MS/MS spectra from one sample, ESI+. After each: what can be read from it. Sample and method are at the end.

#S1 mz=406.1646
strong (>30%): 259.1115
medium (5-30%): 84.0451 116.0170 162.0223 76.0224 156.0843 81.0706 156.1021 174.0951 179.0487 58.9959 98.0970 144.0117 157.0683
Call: Likely formula C16H27N3O7S ([M+H]+, ion C16H28N3O7S+). Likely class: Carboxylic acids and derivatives. (p = 0.93). CE 27.5.
Candidates for C16H27N3O7S [M+H]+, with the chance of each: CCCC(CC=O)SCC(NC(=O)CCC(N)C(=O)O)C(=O)NCC(=O)O: 30%; not listed: 70%
Peak formulas, by exact mass: 58.9959 C2H3S+; 76.0224 C2H6NS+; 81.0706 C6H9+; 84.0451 C4H6NO+; 98.0970 C6H12N+; 116.0170 C4H6NOS+; 144.0117 C5H6NO2S+; 156.0843 C8H14NS+; 156.1021 C8H14NO2+; 157.0683 C8H13OS+; 162.0223 C5H8NO3S+; 174.0951 C8H16NOS+; 259.1115 C11H19N2O3S+ (C5H9NO4 lost)

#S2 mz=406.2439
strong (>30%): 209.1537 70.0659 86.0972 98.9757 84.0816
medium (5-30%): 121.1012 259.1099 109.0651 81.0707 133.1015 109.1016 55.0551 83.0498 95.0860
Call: Ion formula C19H36NO8+; adduct and structure open. (p = 1.00). CE 27.5.
Peak formulas, by exact mass: 55.0551 C4H7+; 81.0707 C6H9+; 83.0498 C5H7O+; 95.0860 C7H11+; 109.0651 C7H9O+; 109.1016 C8H13+; 121.1012 C9H13+; 133.1015 C10H13+; 209.1537 C13H21O2+ (C6H15NO6 lost)

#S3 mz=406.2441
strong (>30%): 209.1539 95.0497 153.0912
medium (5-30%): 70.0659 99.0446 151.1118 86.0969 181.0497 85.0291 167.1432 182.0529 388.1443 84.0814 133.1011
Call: Ion formula C19H36NO8+; adduct and structure open. (p = 1.00). CE 27.5.
Peak formulas, by exact mass: 85.0291 C4H5O2+; 95.0497 C6H7O+; 99.0446 C5H7O2+; 133.1011 C10H13+; 151.1118 C10H15O+; 153.0912 C9H13O2+; 167.1432 C11H19O+; 181.0497 C9H9O4+; 209.1539 C13H21O2+ (C6H15NO6 lost)

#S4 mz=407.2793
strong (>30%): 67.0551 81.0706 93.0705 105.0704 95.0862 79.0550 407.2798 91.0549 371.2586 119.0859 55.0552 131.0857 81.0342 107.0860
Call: Ion formula C24H39O5+; adduct and structure open. (p = 1.00). CE 27.5.
Peak formulas, by exact mass: 55.0552 C4H7+; 67.0551 C5H7+; 79.0550 C6H7+; 81.0342 C5H5O+; 81.0706 C6H9+; 91.0549 C7H7+; 93.0705 C7H9+; 95.0862 C7H11+; 105.0704 C8H9+; 107.0860 C8H11+; 119.0859 C9H11+; 131.0857 C10H11+; 371.2586 C24H35O3+ (2 H2O lost); 407.2798 precursor

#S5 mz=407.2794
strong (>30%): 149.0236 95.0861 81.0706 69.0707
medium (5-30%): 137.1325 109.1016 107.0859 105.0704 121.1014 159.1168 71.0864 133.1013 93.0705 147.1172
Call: Ion formula C24H39O5+; adduct and structure open. (p = 1.00). CE 27.5.
Peak formulas, by exact mass: 69.0707 C5H9+; 71.0864 C5H11+; 81.0706 C6H9+; 93.0705 C7H9+; 95.0861 C7H11+; 105.0704 C8H9+; 107.0859 C8H11+; 109.1016 C8H13+; 121.1014 C9H13+; 133.1013 C10H13+; 137.1325 C10H17+; 147.1172 C11H15+; 149.0236 C8H5O3+; 159.1168 C12H15+

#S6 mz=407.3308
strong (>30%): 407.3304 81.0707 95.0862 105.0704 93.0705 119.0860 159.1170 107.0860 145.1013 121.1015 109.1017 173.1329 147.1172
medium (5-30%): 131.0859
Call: Ion formula C29H43O+; adduct and structure open. (p = 0.99). CE 27.5.
Peak formulas, by exact mass: 81.0707 C6H9+; 93.0705 C7H9+; 95.0862 C7H11+; 105.0704 C8H9+; 107.0860 C8H11+; 109.1017 C8H13+; 119.0860 C9H11+; 121.1015 C9H13+; 131.0859 C10H11+; 145.1013 C11H13+; 147.1172 C11H15+; 159.1170 C12H15+; 173.1329 C13H17+; 407.3304 precursor

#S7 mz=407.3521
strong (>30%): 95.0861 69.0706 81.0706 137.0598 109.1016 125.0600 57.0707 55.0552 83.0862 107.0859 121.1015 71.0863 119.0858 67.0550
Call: Ion formula C26H47O3+; adduct and structure open. (p = 1.00). CE 27.5.
Peak formulas, by exact mass: 55.0552 C4H7+; 57.0707 C4H9+; 67.0550 C5H7+; 69.0706 C5H9+; 71.0863 C5H11+; 81.0706 C6H9+; 83.0862 C6H11+; 95.0861 C7H11+; 107.0859 C8H11+; 109.1016 C8H13+; 119.0858 C9H11+; 121.1015 C9H13+; 125.0600 C7H9O2+; 137.0598 C8H9O2+

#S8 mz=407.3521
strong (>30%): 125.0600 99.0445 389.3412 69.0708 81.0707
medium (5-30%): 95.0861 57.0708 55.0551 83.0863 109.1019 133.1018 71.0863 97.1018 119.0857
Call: Ion formula C26H47O3+; adduct and structure open. (p = 0.99). CE 27.5.
Peak formulas, by exact mass: 55.0551 C4H7+; 57.0708 C4H9+; 69.0708 C5H9+; 71.0863 C5H11+; 81.0707 C6H9+; 83.0863 C6H11+; 95.0861 C7H11+; 97.1018 C7H13+; 99.0445 C5H7O2+; 109.1019 C8H13+; 119.0857 C9H11+; 125.0600 C7H9O2+; 133.1018 C10H13+; 389.3412 C26H45O2+ (H2O lost)

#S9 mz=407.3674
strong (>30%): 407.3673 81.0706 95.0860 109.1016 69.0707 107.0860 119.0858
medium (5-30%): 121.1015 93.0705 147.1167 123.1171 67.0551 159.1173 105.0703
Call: Ion formula C30H47+; adduct and structure open. (p = 0.97). CE 27.5.
Peak formulas, by exact mass: 67.0551 C5H7+; 69.0707 C5H9+; 81.0706 C6H9+; 93.0705 C7H9+; 95.0860 C7H11+; 105.0703 C8H9+; 107.0860 C8H11+; 109.1016 C8H13+; 119.0858 C9H11+; 121.1015 C9H13+; 123.1171 C9H15+; 147.1167 C11H15+; 159.1173 C12H15+; 407.3673 precursor

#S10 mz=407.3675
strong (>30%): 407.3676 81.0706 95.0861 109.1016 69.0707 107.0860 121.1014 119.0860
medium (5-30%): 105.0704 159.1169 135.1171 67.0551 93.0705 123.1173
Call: Ion formula C30H47+; adduct and structure open. (p = 0.97). CE 27.5.
Peak formulas, by exact mass: 67.0551 C5H7+; 69.0707 C5H9+; 81.0706 C6H9+; 93.0705 C7H9+; 95.0861 C7H11+; 105.0704 C8H9+; 107.0860 C8H11+; 109.1016 C8H13+; 119.0860 C9H11+; 121.1014 C9H13+; 123.1173 C9H15+; 135.1171 C10H15+; 159.1169 C12H15+; 407.3676 precursor

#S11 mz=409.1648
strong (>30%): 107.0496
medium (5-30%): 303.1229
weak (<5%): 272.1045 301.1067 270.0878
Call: No annotation. CE 27.5.

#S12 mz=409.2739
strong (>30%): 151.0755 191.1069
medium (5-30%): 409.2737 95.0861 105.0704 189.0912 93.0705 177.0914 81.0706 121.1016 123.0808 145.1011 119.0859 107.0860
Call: Ion formula C27H37O3+; adduct and structure open. (p = 1.00). CE 27.5.
Peak formulas, by exact mass: 81.0706 C6H9+; 93.0705 C7H9+; 95.0861 C7H11+; 105.0704 C8H9+; 107.0860 C8H11+; 119.0859 C9H11+; 121.1016 C9H13+; 123.0808 C8H11O+; 145.1011 C11H13+; 151.0755 C9H11O2+; 177.0914 C11H13O2+; 189.0912 C12H13O2+; 191.1069 C12H15O2+; 409.2737 precursor

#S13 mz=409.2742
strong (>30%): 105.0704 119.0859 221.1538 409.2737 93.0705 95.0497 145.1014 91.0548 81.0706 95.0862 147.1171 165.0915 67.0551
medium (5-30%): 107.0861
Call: Ion formula C27H37O3+; adduct and structure open. (p = 0.99). CE 27.5.
Peak formulas, by exact mass: 67.0551 C5H7+; 81.0706 C6H9+; 91.0548 C7H7+; 93.0705 C7H9+; 95.0497 C6H7O+; 95.0862 C7H11+; 105.0704 C8H9+; 107.0861 C8H11+; 119.0859 C9H11+; 145.1014 C11H13+; 147.1171 C11H15+; 165.0915 C10H13O2+; 221.1538 C14H21O2+ (C13H16O lost); 409.2737 precursor

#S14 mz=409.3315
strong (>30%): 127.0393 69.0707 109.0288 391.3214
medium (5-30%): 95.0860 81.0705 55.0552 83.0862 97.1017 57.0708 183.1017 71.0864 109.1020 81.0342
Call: Ion formula C25H45O4+; adduct and structure open. (p = 0.97). CE 27.5.
Peak formulas, by exact mass: 55.0552 C4H7+; 57.0708 C4H9+; 69.0707 C5H9+; 71.0864 C5H11+; 81.0342 C5H5O+; 81.0705 C6H9+; 83.0862 C6H11+; 95.0860 C7H11+; 97.1017 C7H13+; 109.0288 C6H5O2+; 109.1020 C8H13+; 127.0393 C6H7O3+; 183.1017 C10H15O3+; 391.3214 C25H43O3+ (H2O lost)

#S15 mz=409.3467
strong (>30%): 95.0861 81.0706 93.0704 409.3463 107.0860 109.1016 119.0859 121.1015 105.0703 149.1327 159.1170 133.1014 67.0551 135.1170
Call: Ion formula C29H45O+; adduct and structure open. (p = 1.00). CE 27.5.
Peak formulas, by exact mass: 67.0551 C5H7+; 81.0706 C6H9+; 93.0704 C7H9+; 95.0861 C7H11+; 105.0703 C8H9+; 107.0860 C8H11+; 109.1016 C8H13+; 119.0859 C9H11+; 121.1015 C9H13+; 133.1014 C10H13+; 135.1170 C10H15+; 149.1327 C11H17+; 159.1170 C12H15+; 409.3463 precursor

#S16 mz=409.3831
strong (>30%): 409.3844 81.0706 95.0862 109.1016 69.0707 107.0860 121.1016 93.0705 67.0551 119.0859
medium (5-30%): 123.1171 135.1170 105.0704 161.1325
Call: Ion formula C30H49+; adduct and structure open. (p = 1.00). CE 27.5.
Peak formulas, by exact mass: 67.0551 C5H7+; 69.0707 C5H9+; 81.0706 C6H9+; 93.0705 C7H9+; 95.0862 C7H11+; 105.0704 C8H9+; 107.0860 C8H11+; 109.1016 C8H13+; 119.0859 C9H11+; 121.1016 C9H13+; 123.1171 C9H15+; 135.1170 C10H15+; 161.1325 C12H17+; 409.3844 precursor

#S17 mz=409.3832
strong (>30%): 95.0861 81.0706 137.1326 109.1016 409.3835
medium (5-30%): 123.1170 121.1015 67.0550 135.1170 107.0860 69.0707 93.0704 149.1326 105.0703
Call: Ion formula C30H49+; adduct and structure open. (p = 1.00). CE 27.5.
Peak formulas, by exact mass: 67.0550 C5H7+; 69.0707 C5H9+; 81.0706 C6H9+; 93.0704 C7H9+; 95.0861 C7H11+; 105.0703 C8H9+; 107.0860 C8H11+; 109.1016 C8H13+; 121.1015 C9H13+; 123.1170 C9H15+; 135.1170 C10H15+; 137.1326 C10H17+; 149.1326 C11H17+; 409.3835 precursor

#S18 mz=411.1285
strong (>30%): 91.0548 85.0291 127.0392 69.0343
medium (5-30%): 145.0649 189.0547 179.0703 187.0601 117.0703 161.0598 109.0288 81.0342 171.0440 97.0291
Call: Ion formula C19H23O10+; adduct and structure open. (p = 0.99). CE 27.5.
Peak formulas, by exact mass: 69.0343 C4H5O+; 81.0342 C5H5O+; 85.0291 C4H5O2+; 91.0548 C7H7+; 97.0291 C5H5O2+; 109.0288 C6H5O2+; 117.0703 C9H9+; 127.0392 C6H7O3+; 145.0649 C10H9O+; 161.0598 C10H9O2+; 171.0440 C11H7O2+; 179.0703 C10H11O3+; 187.0601 C8H11O5+; 189.0547 C11H9O3+

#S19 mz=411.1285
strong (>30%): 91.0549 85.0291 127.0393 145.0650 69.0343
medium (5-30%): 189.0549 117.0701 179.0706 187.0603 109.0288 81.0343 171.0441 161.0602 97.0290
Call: Ion formula C19H23O10+; adduct and structure open. (p = 0.99). CE 27.5.
Peak formulas, by exact mass: 69.0343 C4H5O+; 81.0343 C5H5O+; 85.0291 C4H5O2+; 91.0549 C7H7+; 97.0290 C5H5O2+; 109.0288 C6H5O2+; 117.0701 C9H9+; 127.0393 C6H7O3+; 145.0650 C10H9O+; 161.0602 C10H9O2+; 171.0441 C11H7O2+; 179.0706 C10H11O3+; 187.0603 C8H11O5+; 189.0549 C11H9O3+

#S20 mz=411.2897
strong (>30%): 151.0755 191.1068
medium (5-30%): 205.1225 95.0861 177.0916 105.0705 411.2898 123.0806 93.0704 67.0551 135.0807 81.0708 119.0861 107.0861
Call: Ion formula C27H39O3+; adduct and structure open. (p = 1.00). CE 27.5.
Peak formulas, by exact mass: 67.0551 C5H7+; 81.0708 C6H9+; 93.0704 C7H9+; 95.0861 C7H11+; 105.0705 C8H9+; 107.0861 C8H11+; 119.0861 C9H11+; 123.0806 C8H11O+; 135.0807 C9H11O+; 151.0755 C9H11O2+; 177.0916 C11H13O2+; 191.1068 C12H15O2+; 205.1225 C13H17O2+; 411.2898 precursor

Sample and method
Species named by the depositors: Arundina graminifolia
Instrument: Q Exactive
Study: Reference metabolome of Arundina graminifolia, several tissues, redundant spectra removed
